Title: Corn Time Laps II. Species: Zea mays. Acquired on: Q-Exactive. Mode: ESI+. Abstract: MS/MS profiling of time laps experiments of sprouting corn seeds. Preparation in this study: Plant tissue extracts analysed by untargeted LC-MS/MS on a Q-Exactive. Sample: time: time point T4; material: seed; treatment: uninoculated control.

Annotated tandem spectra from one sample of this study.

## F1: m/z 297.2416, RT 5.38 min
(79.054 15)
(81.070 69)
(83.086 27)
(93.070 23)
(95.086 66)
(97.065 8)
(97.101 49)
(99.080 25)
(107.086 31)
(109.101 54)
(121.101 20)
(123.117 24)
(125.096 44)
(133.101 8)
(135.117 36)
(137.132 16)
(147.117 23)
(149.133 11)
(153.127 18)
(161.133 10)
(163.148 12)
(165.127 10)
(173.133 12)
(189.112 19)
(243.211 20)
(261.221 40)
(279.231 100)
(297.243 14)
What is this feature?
Ion formula C18H33O3+; adduct and structure open. Estimated probability 1.00.
Peaks: 297.243 = C18H33O3+ precursor | 279.231 = C18H31O2+ (loss of H2O) | 261.221 = C18H29O+ (loss of 2 H2O) | 243.211 = C18H27+ (loss of 3 H2O) | 165.127 = C11H17O+ (loss of C7H16O2) | 163.148 = C12H19+ (loss of C6H14O3) | 161.133 = C12H17+ (loss of C6H16O3) | 153.127 = C10H17O+ (loss of C8H16O2) | 149.133 = C11H17+ (loss of C7H16O3) | 147.117 = C11H15+ (loss of C7H18O3) | 137.132 = C10H17+ (loss of C8H16O3) | 135.117 = C10H15+ (loss of C8H18O3) | 133.101 = C10H13+ (loss of C8H20O3) | 125.096 = C8H13O+ (loss of C10H20O2) | 123.117 = C9H15+ (loss of C9H18O3) | 121.101 = C9H13+ (loss of C9H20O3) | 109.101 = C8H13+ (loss of C10H20O3) | 107.086 = C8H11+ (loss of C10H22O3) | 99.080 = C6H11O+ (loss of C12H22O2) | 97.101 = C7H13+ | 97.065 = C6H9O+ | 95.086 = C7H11+ | 93.070 = C7H9+ | 83.086 = C6H11+ | 81.070 = C6H9+ | 79.054 = C6H7+

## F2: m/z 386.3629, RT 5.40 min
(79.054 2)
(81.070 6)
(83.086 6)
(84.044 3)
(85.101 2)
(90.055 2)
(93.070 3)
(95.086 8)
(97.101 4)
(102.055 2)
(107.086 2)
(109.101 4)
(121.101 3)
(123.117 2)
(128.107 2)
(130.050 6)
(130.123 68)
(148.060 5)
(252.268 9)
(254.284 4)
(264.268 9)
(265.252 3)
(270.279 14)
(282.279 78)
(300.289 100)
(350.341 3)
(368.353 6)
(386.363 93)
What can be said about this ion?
Ion C23H48NO3+, likely [M+H]+ of C23H47NO3; structure open. Estimated probability 0.75.
Peaks: 386.363 = C23H48NO3+ precursor | 368.353 = C23H46NO2+ (loss of H2O) | 300.289 = C18H38NO2+ (loss of C5H10O) | 282.279 = C18H36NO+ (loss of C5H12O2) | 270.279 = C17H36NO+ (loss of C6H12O2) | 254.284 = C17H36N+ (loss of C6H12O3) | 252.268 = C17H34N+ (loss of C6H14O3) | 130.123 = C7H16NO+ | 109.101 = C8H13+ | 97.101 = C7H13+ | 95.086 = C7H11+ | 83.086 = C6H11+ | 81.070 = C6H9+

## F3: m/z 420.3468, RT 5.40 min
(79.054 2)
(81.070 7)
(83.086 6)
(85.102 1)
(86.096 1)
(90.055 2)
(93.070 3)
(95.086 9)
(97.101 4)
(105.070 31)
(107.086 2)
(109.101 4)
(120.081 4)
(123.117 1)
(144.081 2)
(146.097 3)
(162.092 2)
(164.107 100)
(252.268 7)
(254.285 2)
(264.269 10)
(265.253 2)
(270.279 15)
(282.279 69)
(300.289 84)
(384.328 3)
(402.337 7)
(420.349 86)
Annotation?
Ion C26H46NO3+, likely [M+H]+ of C26H45NO3; structure open. Estimated probability 0.76.
Peaks: 420.349 = C26H46NO3+ precursor | 402.337 = C26H44NO2+ (loss of H2O) | 300.289 = C18H38NO2+ (loss of C8H8O) | 282.279 = C18H36NO+ (loss of C8H10O2) | 270.279 = C17H36NO+ (loss of C9H10O2) | 264.269 = C18H34N+ (loss of C8H12O3) | 252.268 = C17H34N+ (loss of C9H12O3) | 164.107 = C10H14NO+ | 105.070 = C8H9+ | 95.086 = C7H11+ | 83.086 = C6H11+ | 81.070 = C6H9+

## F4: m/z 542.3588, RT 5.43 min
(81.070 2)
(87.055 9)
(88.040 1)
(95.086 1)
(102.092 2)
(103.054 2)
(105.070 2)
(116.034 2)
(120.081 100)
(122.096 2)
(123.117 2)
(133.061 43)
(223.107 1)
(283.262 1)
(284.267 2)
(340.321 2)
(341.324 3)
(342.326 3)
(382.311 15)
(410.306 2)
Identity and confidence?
Ion C31H48N3O5+, likely [M+H]+ of C31H47N3O5; structure open. Estimated probability 0.92.
Ranked candidates for C31H47N3O5 [M+H]+: 16% CCCCCC=CCC=CCCCCCCCC(=O)NC(Cc1ccccc1)C(=O)NC(CC(N)=O)C(=O)O (in silico) | 5% CCCCCC=CCC=CCCCCCCCC(=O)NC(CC(N)=O)C(=O)NC(Cc1ccccc1)C(=O)O (in silico) | 79% none of these
Peaks: 382.311 = C26H40NO+ (loss of C5H8N2O4) | 133.061 = C4H9N2O3+ | 120.081 = C8H10N+ | 87.055 = C3H7N2O+

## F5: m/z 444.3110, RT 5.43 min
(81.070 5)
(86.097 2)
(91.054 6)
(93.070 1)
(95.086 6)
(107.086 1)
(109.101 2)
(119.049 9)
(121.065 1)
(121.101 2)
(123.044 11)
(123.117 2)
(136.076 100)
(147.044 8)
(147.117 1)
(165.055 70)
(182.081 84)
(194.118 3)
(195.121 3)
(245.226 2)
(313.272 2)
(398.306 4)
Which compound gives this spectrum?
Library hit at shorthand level: FA 18:2 amide of tyrosine | C27H41NO4 | [M+H]+.
Peaks: 182.081 = C9H12NO3+ | 165.055 = C9H9O3+ | 147.117 = C11H15+ | 147.044 = C9H7O2+ | 136.076 = C8H10NO+ | 123.117 = C9H15+ | 123.044 = C7H7O2+ | 121.101 = C9H13+ | 121.065 = C8H9O+ | 119.049 = C8H7O+ | 109.101 = C8H13+ | 107.086 = C8H11+ | 95.086 = C7H11+ | 93.070 = C7H9+ | 91.054 = C7H7+ | 81.070 = C6H9+

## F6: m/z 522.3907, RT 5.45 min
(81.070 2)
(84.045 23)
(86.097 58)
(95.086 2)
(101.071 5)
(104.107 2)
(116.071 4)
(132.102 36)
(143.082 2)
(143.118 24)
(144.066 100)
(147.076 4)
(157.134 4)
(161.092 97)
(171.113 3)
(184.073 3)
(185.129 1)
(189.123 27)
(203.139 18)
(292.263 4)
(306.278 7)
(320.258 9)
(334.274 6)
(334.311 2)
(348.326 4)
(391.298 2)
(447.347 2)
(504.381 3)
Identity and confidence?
Ion C29H52N3O5+, likely [M+H]+ of C29H51N3O5; structure open. Estimated probability 0.98.
Peaks: 334.274 = C21H36NO2+ (loss of C8H16N2O3) | 320.258 = C20H34NO2+ | 306.278 = C20H36NO+ | 292.263 = C19H34NO+ | 203.139 = C9H19N2O3+ | 189.123 = C8H17N2O3+ | 161.092 = C6H13N2O3+ | 144.066 = C6H10NO3+ | 143.118 = C7H15N2O+ | 132.102 = C6H14NO2+ | 101.071 = C4H9N2O+ | 86.097 = C5H12N+ | 84.045 = C4H6NO+

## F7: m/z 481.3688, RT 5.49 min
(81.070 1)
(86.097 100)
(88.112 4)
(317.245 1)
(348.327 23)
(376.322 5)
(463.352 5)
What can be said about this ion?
No confident match or formula.

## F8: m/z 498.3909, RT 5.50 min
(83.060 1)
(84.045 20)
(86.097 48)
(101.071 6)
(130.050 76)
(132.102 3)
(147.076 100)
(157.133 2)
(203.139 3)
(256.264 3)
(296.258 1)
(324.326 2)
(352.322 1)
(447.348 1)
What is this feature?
Ion formula C27H52N3O5+; adduct and structure open. Class: Carboxylic acids and derivatives. Estimated probability 0.99.
Peaks: 147.076 = C5H11N2O3+ | 130.050 = C5H8NO3+ | 101.071 = C4H9N2O+ | 86.097 = C5H12N+ | 84.045 = C4H6NO+

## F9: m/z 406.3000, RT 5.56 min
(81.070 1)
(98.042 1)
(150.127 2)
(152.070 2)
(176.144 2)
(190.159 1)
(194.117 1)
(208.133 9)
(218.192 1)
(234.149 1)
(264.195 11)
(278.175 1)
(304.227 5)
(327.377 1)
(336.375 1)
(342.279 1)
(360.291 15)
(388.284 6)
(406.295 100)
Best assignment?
Not annotated.

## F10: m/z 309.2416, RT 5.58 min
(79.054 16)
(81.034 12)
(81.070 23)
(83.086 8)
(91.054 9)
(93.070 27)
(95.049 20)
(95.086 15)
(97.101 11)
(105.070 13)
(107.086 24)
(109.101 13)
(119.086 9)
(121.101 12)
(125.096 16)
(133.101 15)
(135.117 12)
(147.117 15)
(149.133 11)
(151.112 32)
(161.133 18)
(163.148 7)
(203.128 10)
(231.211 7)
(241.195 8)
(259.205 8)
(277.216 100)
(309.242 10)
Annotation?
Ion formula C19H33O3+; adduct and structure open. Estimated probability 1.00.
Peaks: 309.242 = C19H33O3+ precursor | 277.216 = C18H29O2+ (loss of CH4O) | 259.205 = C18H27O+ (loss of CH6O2) | 241.195 = C18H25+ (loss of CH8O3) | 231.211 = C17H27+ (loss of C2H6O3) | 163.148 = C12H19+ (loss of C7H14O3) | 161.133 = C12H17+ (loss of C7H16O3) | 151.112 = C10H15O+ (loss of C9H18O2) | 149.133 = C11H17+ (loss of C8H16O3) | 147.117 = C11H15+ (loss of C8H18O3) | 135.117 = C10H15+ (loss of C9H18O3) | 133.101 = C10H13+ (loss of C9H20O3) | 125.096 = C8H13O+ (loss of C11H20O2) | 121.101 = C9H13+ (loss of C10H20O3) | 119.086 = C9H11+ (loss of C10H22O3) | 109.101 = C8H13+ | 107.086 = C8H11+ | 105.070 = C8H9+ | 97.101 = C7H13+ | 95.086 = C7H11+ | 95.049 = C6H7O+ | 93.070 = C7H9+ | 91.054 = C7H7+ | 83.086 = C6H11+ | 81.070 = C6H9+ | 81.034 = C5H5O+ | 79.054 = C6H7+

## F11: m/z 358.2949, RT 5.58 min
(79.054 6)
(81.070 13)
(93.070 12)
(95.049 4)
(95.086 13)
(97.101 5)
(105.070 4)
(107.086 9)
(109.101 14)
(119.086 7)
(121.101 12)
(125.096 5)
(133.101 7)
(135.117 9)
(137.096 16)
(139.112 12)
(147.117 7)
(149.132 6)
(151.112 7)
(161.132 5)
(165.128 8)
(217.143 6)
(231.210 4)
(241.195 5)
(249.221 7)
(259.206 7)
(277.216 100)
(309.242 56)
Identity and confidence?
Ion formula C20H40NO4+; adduct and structure open. Estimated probability 0.96.
Peaks: 309.242 = C19H33O3+ (loss of CH7NO) | 277.216 = C18H29O2+ (loss of C2H11NO2) | 259.206 = C18H27O+ (loss of C2H13NO3) | 249.221 = C17H29O+ (loss of C3H11NO3) | 241.195 = C18H25+ (loss of C2H15NO4) | 231.210 = C17H27+ (loss of C3H13NO4) | 217.143 = C11H21O4+ (loss of C9H19N) | 165.128 = C11H17O+ (loss of C9H23NO3) | 161.132 = C12H17+ (loss of C8H23NO4) | 151.112 = C10H15O+ | 149.132 = C11H17+ | 147.117 = C11H15+ | 139.112 = C9H15O+ | 137.096 = C9H13O+ | 135.117 = C10H15+ | 133.101 = C10H13+ | 125.096 = C8H13O+ | 121.101 = C9H13+ | 119.086 = C9H11+ | 109.101 = C8H13+ | 107.086 = C8H11+ | 105.070 = C8H9+ | 97.101 = C7H13+ | 95.086 = C7H11+ | 95.049 = C6H7O+ | 93.070 = C7H9+ | 81.070 = C6H9+ | 79.054 = C6H7+

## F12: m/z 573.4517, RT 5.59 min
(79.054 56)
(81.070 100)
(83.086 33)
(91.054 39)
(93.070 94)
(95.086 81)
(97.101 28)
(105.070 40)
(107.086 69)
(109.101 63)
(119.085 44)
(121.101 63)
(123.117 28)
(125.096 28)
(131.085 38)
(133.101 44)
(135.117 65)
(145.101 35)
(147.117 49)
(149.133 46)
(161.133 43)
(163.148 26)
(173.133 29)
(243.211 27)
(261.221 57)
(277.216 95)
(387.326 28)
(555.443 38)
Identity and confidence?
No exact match. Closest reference: a known compound, CC(=O)OC(C)(C)C1CCC(C)(C2CCC3(C)C2CCC2C4(C)CCC(O)C(C)(C)C4CCC23C)O1 ([M+H]+ 503.4095), shifted by +70.0419 (+C4H6O). So [M+H]+ of C36H60O5. The formula is firmer than the structure.
Peaks: 555.443 = C36H59O4+ (loss of H2O) | 277.216 = C18H29O2+ | 261.221 = C18H29O+ | 173.133 = C13H17+ | 163.148 = C12H19+ | 161.133 = C12H17+ | 149.133 = C11H17+ | 147.117 = C11H15+ | 145.101 = C11H13+ | 135.117 = C10H15+ | 133.101 = C10H13+ | 125.096 = C8H13O+ | 123.117 = C9H15+ | 121.101 = C9H13+ | 119.085 = C9H11+ | 109.101 = C8H13+ | 107.086 = C8H11+ | 105.070 = C8H9+ | 97.101 = C7H13+ | 95.086 = C7H11+ | 93.070 = C7H9+ | 91.054 = C7H7+ | 83.086 = C6H11+ | 81.070 = C6H9+

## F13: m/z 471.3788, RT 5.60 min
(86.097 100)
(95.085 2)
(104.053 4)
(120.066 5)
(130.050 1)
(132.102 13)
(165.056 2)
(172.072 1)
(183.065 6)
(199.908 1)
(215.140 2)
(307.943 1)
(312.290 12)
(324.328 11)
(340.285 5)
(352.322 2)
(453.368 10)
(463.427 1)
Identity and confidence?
Ion C26H51N2O5+, likely [M+H]+ of C26H50N2O5; structure open. Estimated probability 1.00.
Peaks: 453.368 = C26H49N2O4+ (loss of H2O) | 340.285 = C20H38NO3+ (loss of C6H13NO2) | 324.328 = C21H42NO+ (loss of C5H9NO4) | 312.290 = C19H38NO2+ (loss of C7H13NO3) | 183.065 = C9H11O4+ | 132.102 = C6H14NO2+ | 120.066 = C4H10NO3+ | 86.097 = C5H12N+

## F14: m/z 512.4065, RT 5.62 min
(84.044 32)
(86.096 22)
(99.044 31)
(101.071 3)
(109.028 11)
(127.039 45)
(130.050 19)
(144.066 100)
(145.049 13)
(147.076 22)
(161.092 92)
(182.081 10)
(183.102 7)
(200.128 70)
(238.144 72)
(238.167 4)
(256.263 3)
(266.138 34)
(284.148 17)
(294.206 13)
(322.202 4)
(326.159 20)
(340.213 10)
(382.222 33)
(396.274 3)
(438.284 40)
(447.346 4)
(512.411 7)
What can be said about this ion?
Ion formula C28H54N3O5+; adduct and structure open. Another ion of the same compound would help confirm this. Estimated probability 0.92.
Peaks: 512.411 = C28H54N3O5+ precursor | 340.213 = C18H30NO5+ (loss of C10H24N2) | 294.206 = C17H28NO3+ | 284.148 = C14H22NO5+ | 266.138 = C14H20NO4+ | 238.144 = C13H20NO3+ | 200.128 = C10H18NO3+ | 183.102 = C10H15O3+ | 182.081 = C9H12NO3+ | 161.092 = C6H13N2O3+ | 147.076 = C5H11N2O3+ | 145.049 = C6H9O4+ | 144.066 = C6H10NO3+ | 130.050 = C5H8NO3+ | 127.039 = C6H7O3+ | 109.028 = C6H5O2+ | 99.044 = C5H7O2+ | 86.096 = C5H12N+ | 84.044 = C4H6NO+

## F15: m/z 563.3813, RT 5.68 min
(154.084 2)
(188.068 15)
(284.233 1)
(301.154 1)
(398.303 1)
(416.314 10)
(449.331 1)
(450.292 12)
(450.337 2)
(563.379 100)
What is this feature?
Unassigned.

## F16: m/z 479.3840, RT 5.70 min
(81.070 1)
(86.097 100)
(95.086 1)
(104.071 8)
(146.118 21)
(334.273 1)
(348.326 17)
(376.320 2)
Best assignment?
Ion C28H51N2O4+, likely [M+H]+ of C28H50N2O4; structure open. Estimated probability 0.96.
Peaks: 348.326 = C23H42NO+ (loss of C5H9NO3) | 146.118 = C7H16NO2+ | 104.071 = C4H10NO2+ | 86.097 = C5H12N+

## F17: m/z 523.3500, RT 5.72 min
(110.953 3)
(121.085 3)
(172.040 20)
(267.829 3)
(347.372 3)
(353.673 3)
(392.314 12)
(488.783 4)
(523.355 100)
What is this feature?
No annotation.

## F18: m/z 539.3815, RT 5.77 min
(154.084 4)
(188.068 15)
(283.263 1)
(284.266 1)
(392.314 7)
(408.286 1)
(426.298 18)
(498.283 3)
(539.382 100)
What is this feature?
Ion C31H52N2NaO4+, likely [M+Na]+ of C31H52N2O4; structure open. Class: Carboxylic acids and derivatives. Estimated probability 0.99.
Ranked candidates for C31H52N2O4 [M+Na]+: 5% CCCCCCCCCCCCCCCC(=O)NC(C(=O)NC(Cc1ccccc1)C(=O)O)C(C)CC (in silico) | 3% CCCCCCCCCCCCCCCC(=O)NC(CC(C)C)C(=O)NC(Cc1ccccc1)C(=O)O (in silico) | 3% CCCCCCCCCCCCCCCC(=O)NC(Cc1ccccc1)C(=O)NC(CC(C)C)C(=O)O (in silico) | 89% none of these
Peaks: 539.382 = C31H52N2NaO4+ precursor | 408.286 = C25H39NNaO2+ (loss of C6H13NO2) | 283.263 = C18H35O2+ | 188.068 = C9H11NNaO2+ | 154.084 = C6H13NNaO2+

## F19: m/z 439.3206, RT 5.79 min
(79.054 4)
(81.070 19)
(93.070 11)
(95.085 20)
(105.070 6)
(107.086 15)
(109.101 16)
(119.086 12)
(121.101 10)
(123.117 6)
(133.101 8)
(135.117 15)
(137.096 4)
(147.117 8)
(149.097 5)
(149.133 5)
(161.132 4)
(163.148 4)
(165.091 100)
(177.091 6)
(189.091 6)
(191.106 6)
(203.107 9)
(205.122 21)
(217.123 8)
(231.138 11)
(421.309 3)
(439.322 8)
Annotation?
Ion formula C29H43O3+; adduct and structure open. Estimated probability 1.00.
Peaks: 439.322 = C29H43O3+ precursor | 231.138 = C15H19O2+ | 217.123 = C14H17O2+ | 205.122 = C13H17O2+ | 203.107 = C13H15O2+ | 191.106 = C12H15O2+ | 189.091 = C12H13O2+ | 177.091 = C11H13O2+ | 165.091 = C10H13O2+ | 163.148 = C12H19+ | 161.132 = C12H17+ | 149.133 = C11H17+ | 149.097 = C10H13O+ | 147.117 = C11H15+ | 137.096 = C9H13O+ | 135.117 = C10H15+ | 133.101 = C10H13+ | 123.117 = C9H15+ | 121.101 = C9H13+ | 119.086 = C9H11+ | 109.101 = C8H13+ | 107.086 = C8H11+ | 105.070 = C8H9+ | 95.085 = C7H11+ | 93.070 = C7H9+ | 81.070 = C6H9+

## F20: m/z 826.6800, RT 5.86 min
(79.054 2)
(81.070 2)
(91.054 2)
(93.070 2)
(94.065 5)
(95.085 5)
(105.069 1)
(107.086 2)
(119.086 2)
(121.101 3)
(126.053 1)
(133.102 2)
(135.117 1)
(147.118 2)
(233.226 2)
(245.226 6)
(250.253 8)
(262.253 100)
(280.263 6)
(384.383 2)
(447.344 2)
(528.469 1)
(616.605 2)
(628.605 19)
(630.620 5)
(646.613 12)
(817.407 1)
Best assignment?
Ion C48H92NO9+, likely [M+H]+ of C48H91NO9; structure open. Estimated probability 0.97.
Peaks: 646.613 = C42H80NO3+ (loss of C6H12O6) | 630.620 = C42H80NO2+ (loss of C6H12O7) | 628.605 = C42H78NO2+ (loss of C6H14O7) | 280.263 = C18H34NO+ | 262.253 = C18H32N+ | 250.253 = C17H32N+ | 245.226 = C18H29+ | 95.085 = C7H11+ | 94.065 = C6H8N+

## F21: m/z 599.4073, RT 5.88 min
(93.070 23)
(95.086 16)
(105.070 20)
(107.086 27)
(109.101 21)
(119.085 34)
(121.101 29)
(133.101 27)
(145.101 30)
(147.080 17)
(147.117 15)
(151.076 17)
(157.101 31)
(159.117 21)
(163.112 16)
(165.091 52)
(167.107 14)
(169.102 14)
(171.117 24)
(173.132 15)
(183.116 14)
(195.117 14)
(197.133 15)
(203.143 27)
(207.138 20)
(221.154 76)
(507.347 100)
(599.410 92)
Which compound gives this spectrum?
Ion formula C40H55O4+; adduct and structure open. Estimated probability 0.99.
Peaks: 599.410 = C40H55O4+ precursor | 507.347 = C33H47O4+ (loss of C7H8) | 221.154 = C14H21O2+ | 207.138 = C13H19O2+ | 203.143 = C14H19O+ | 197.133 = C15H17+ | 195.117 = C15H15+ | 173.132 = C13H17+ | 171.117 = C13H15+ | 169.102 = C13H13+ | 167.107 = C10H15O2+ | 165.091 = C10H13O2+ | 163.112 = C11H15O+ | 159.117 = C12H15+ | 157.101 = C12H13+ | 151.076 = C9H11O2+ | 147.117 = C11H15+ | 147.080 = C10H11O+ | 145.101 = C11H13+ | 133.101 = C10H13+ | 121.101 = C9H13+ | 119.085 = C9H11+ | 109.101 = C8H13+ | 107.086 = C8H11+ | 105.070 = C8H9+ | 95.086 = C7H11+ | 93.070 = C7H9+

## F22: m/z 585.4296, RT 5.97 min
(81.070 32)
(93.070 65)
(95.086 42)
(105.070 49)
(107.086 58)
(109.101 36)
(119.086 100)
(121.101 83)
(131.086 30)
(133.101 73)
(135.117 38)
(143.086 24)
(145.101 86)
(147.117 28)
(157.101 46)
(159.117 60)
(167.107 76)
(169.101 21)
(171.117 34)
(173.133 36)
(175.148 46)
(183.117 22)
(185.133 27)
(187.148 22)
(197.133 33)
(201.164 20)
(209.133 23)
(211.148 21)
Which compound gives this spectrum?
Tentative: Antheraxanthin (C40H56O3, [M+H]+), CC(C=CC=C(C)C=CC1=C(C)CC(O)CC1(C)C)=CC=CC=C(C)C=CC=C(C)C=CC12OC1(C)CC(O)CC2(C)C, or a close isomer.
Peaks: 211.148 = C16H19+ | 209.133 = C16H17+ | 201.164 = C15H21+ | 197.133 = C15H17+ | 187.148 = C14H19+ | 185.133 = C14H17+ | 183.117 = C14H15+ | 175.148 = C13H19+ | 173.133 = C13H17+ | 171.117 = C13H15+ | 169.101 = C13H13+ | 159.117 = C12H15+ | 157.101 = C12H13+ | 147.117 = C11H15+ | 145.101 = C11H13+ | 143.086 = C11H11+ | 135.117 = C10H15+ | 133.101 = C10H13+ | 131.086 = C10H11+ | 121.101 = C9H13+ | 119.086 = C9H11+ | 109.101 = C8H13+ | 107.086 = C8H11+ | 105.070 = C8H9+ | 95.086 = C7H11+ | 93.070 = C7H9+
